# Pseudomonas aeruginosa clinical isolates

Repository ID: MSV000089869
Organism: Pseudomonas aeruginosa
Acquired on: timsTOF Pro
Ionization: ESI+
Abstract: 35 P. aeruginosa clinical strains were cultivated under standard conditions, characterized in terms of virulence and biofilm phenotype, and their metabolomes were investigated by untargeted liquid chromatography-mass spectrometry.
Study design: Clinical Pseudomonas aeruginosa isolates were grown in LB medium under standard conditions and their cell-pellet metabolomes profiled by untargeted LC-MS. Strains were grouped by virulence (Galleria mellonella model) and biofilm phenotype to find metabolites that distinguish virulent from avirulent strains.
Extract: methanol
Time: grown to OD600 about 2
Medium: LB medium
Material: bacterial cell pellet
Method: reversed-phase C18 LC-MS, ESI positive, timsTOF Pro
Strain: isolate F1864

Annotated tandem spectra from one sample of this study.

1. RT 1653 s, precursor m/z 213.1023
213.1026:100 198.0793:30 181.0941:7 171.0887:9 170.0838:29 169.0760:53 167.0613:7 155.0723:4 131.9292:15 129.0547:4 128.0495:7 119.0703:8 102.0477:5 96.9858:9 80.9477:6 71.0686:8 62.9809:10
Ion C13H13N2O+, likely [M+H]+ of C13H12N2O; structure open. Estimated probability 0.94.
Chance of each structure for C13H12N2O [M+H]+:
- Harmine, COc1ccc2c(c1)[nH]c1c(C)nccc12 0.43
- 6-Methoxyharman, COc1ccc2[nH]c3c(C)nccc3c2c1 0.16
- 7-methoxy-4-methyl-5H-pyrido[4,3-b]indole, COc1ccc2c(c1)[nH]c1c(C)cncc12 0.03
- something else 0.38

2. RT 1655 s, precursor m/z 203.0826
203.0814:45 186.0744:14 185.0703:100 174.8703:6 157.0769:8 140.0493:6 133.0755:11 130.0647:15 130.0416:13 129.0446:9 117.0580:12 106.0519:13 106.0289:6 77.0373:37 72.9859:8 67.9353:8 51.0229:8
Main product ions: 185.0703 C11H9N2O+, 133.0755 C8H9N2+, 130.0647 C9H8N+. [M+H]+ of C11H10N2O2: Vasicinone, O=c1c2ccccc2nc2n1CCC2O, or an isomer much like it. Likely class: Diazanaphthalenes. Estimated probability 0.92.
Chance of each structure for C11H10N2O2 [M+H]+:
- Vasicinone, O=c1c2ccccc2nc2n1CCC2O 0.42
- something else 0.58

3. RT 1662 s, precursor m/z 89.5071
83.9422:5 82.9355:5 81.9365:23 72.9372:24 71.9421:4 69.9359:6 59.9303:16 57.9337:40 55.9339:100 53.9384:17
Unknown.

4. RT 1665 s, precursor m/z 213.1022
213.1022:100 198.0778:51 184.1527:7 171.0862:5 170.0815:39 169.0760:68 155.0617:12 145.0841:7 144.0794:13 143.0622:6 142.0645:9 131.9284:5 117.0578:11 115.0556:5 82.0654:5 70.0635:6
Assigned ions: 169.0760 C11H9N2+, 142.0645 C10H8N+. Neutral formula C13H12N2O ([M+H]+); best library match Harmine, SMILES COc1ccc2c(c1)[nH]c1c(C)nccc12.

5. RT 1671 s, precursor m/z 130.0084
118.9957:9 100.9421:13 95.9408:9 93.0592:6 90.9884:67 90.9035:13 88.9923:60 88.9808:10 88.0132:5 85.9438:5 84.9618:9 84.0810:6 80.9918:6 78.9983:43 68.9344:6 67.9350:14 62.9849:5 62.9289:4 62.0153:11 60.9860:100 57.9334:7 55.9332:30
Unassigned.

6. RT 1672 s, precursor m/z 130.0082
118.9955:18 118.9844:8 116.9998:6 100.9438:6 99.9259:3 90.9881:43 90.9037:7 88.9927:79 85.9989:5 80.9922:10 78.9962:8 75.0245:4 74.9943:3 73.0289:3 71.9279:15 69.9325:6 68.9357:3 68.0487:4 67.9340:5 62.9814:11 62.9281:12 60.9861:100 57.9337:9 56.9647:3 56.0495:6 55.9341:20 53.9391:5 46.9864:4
No confident match or formula.

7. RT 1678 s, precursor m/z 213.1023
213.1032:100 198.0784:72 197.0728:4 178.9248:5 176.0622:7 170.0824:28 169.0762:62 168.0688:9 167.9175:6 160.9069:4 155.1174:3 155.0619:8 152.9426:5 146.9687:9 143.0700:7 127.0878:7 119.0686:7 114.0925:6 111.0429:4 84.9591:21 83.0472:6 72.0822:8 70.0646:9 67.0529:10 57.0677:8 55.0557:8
Assigned ions: 169.0762 C11H9N2+, 70.0646 C4H8N+. Ion C13H13N2O+, likely [M+H]+ of C13H12N2O; structure open. Estimated probability 0.90.
Chance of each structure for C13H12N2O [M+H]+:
- 6-Methoxyharman, COc1ccc2[nH]c3c(C)nccc3c2c1 0.24
- Harmine, COc1ccc2c(c1)[nH]c1c(C)nccc12 0.17
- 4-Methoxy-1-methyl-9h-pyrido[3,4-b]indole, COc1cnc(C)c2[nH]c3ccccc3c12 0.08
- 7-methoxy-1-methyl-5H-pyrido[4,3-b]indole, COc1ccc2c(c1)[nH]c1ccnc(C)c12 0.03
- something else 0.48

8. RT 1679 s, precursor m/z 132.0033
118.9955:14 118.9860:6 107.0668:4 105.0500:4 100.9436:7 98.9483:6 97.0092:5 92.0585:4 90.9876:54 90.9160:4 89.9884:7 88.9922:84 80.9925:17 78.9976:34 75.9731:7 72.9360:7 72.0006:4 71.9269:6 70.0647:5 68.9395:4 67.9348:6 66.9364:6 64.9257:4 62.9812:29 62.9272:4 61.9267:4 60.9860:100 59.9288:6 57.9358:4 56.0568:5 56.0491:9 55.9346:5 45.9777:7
Unknown.

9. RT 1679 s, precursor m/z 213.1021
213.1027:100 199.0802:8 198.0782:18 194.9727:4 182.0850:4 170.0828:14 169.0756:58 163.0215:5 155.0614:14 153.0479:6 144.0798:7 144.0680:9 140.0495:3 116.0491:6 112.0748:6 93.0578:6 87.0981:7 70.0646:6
Formula C13H12N2O, ion [M+H]+. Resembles Harmine (COc1ccc2c(c1)[nH]c1c(C)nccc12) but not peak for peak; possibly an isomer.

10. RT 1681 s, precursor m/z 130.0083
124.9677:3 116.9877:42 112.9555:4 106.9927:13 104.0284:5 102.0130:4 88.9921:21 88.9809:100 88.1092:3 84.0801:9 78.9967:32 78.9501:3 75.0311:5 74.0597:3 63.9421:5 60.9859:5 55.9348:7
Unknown.

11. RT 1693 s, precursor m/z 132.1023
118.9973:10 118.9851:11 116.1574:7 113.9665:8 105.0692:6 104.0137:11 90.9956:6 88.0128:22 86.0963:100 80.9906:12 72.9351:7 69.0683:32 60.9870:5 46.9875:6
Ion C6H14NO2+, likely [M+H]+ of C6H13NO2; structure open. Likely class: Carboxylic acids and derivatives. Estimated probability 0.96.
Chance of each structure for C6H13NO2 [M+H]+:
- Leucine, CC(C)CC(N)C(=O)O 0.06
- Norleucine, CCCCC(N)C(=O)O 0.06
- Isoleucine, CCC(C)C(N)C(=O)O 0.05
- something else 0.83

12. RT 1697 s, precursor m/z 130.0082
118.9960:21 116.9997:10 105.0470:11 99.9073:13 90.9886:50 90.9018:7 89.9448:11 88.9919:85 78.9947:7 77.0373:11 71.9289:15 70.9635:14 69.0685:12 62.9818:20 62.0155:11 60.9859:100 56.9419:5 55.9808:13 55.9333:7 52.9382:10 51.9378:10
No annotation.
